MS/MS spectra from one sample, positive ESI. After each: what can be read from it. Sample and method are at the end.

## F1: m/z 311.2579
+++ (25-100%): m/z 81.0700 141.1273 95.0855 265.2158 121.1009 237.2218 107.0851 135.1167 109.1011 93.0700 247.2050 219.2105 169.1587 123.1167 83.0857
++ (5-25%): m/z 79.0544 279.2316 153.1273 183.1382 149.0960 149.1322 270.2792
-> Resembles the [M+H]+ spectrum of FA 18:2 ethyl ester (m/z 309.2788); the precursor differs by +O -CH2. Formula C19H34O3, [M+H]+. The scaffold is a hypothesis. RT = 435 s.
Fragment ions: 79.0544 = C6H7+; 81.0700 = C6H9+; 83.0857 = C6H11+; 93.0700 = C7H9+; 95.0855 = C7H11+; 107.0851 = C8H11+; 109.1011 = C8H13+; 121.1009 = C9H13+; 123.1167 = C9H15+; 135.1167 = C10H15+; 149.0960 = C10H13O+; 149.1322 = C11H17+; 153.1273 = C10H17O+; 183.1382 = C11H19O2+; 219.2105 = C16H27+ loss of C3H8O3; 247.2050 = C17H27O+ loss of C2H8O2; 265.2158 = C17H29O2+ loss of C2H6O

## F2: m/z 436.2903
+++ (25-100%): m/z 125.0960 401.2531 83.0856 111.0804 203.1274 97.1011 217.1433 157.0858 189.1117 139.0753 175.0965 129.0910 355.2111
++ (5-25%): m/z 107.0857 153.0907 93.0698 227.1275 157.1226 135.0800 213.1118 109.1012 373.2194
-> Composition C21H42NO8+; not identified further. Class: Fatty Acyls. Confidence 0.97. RT = 306 s.
Fragment ions: 83.0856 = C6H11+; 93.0698 = C7H9+; 97.1011 = C7H13+; 107.0857 = C8H11+; 109.1012 = C8H13+; 111.0804 = C7H11O+; 129.0910 = C7H13O2+; 139.0753 = C8H11O2+; 153.0907 = C9H13O2+; 157.0858 = C8H13O3+; 157.1226 = C9H17O2+; 175.0965 = C8H15O4+; 189.1117 = C9H17O4+; 203.1274 = C10H19O4+; 213.1118 = C11H17O4+; 217.1433 = C11H21O4+; 227.1275 = C12H19O4+; 355.2111 = C19H31O6+ loss of C2H11NO2; 401.2531 = C21H37O7+ loss of H2O + NH3

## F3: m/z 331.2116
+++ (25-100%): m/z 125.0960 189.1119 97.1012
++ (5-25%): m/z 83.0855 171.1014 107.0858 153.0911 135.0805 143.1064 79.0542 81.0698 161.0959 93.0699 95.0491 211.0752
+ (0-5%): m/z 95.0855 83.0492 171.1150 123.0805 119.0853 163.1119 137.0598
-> Ion C17H31O6+, likely [M+H]+ of C17H30O6; structure open. Confidence 0.96. RT = 283 s.
Fragment ions: 79.0542 = C6H7+; 81.0698 = C6H9+; 83.0492 = C5H7O+; 83.0855 = C6H11+; 93.0699 = C7H9+; 95.0491 = C6H7O+; 95.0855 = C7H11+; 97.1012 = C7H13+; 107.0858 = C8H11+; 119.0853 = C9H11+; 123.0805 = C8H11O+; 137.0598 = C8H9O2+; 143.1064 = C8H15O2+; 153.0911 = C9H13O2+; 161.0959 = C11H13O+; 163.1119 = C11H15O+; 171.1014 = C9H15O3+; 189.1119 = C9H17O4+
Ranked candidates for C17H30O6 [M+H]+: 0.10 O=C(O)CCCCCCCOC(=O)CCCCCCCC(=O)O (in silico); 0.90 something else

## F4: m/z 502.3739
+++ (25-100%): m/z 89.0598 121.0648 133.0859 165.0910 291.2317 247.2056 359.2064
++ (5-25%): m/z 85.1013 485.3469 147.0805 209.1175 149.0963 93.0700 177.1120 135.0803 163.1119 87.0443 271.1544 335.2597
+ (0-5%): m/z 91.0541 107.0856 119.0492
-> Composition C27H52NO7+; not identified further. Class: Benzene and substituted derivatives. Confidence 1.00. RT = 386 s.
Fragment ions: 85.1013 = C6H13+; 87.0443 = C4H7O2+; 91.0541 = C7H7+; 93.0700 = C7H9+; 107.0856 = C8H11+; 119.0492 = C8H7O+; 121.0648 = C8H9O+; 147.0805 = C10H11O+; 149.0963 = C10H13O+; 163.1119 = C11H15O+; 165.0910 = C10H13O2+; 209.1175 = C12H17O3+; 247.2056 = C17H27O+; 271.1544 = C14H23O5+; 359.2064 = C18H31O7+; 485.3469 = C27H49O7+ loss of NH3

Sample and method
Study organism: Homo sapiens
Instrument: Q Exactive
Extract: ethanol
Material: surface swab
Setting: house
Dataset: Homechem LCMS data
Keywords: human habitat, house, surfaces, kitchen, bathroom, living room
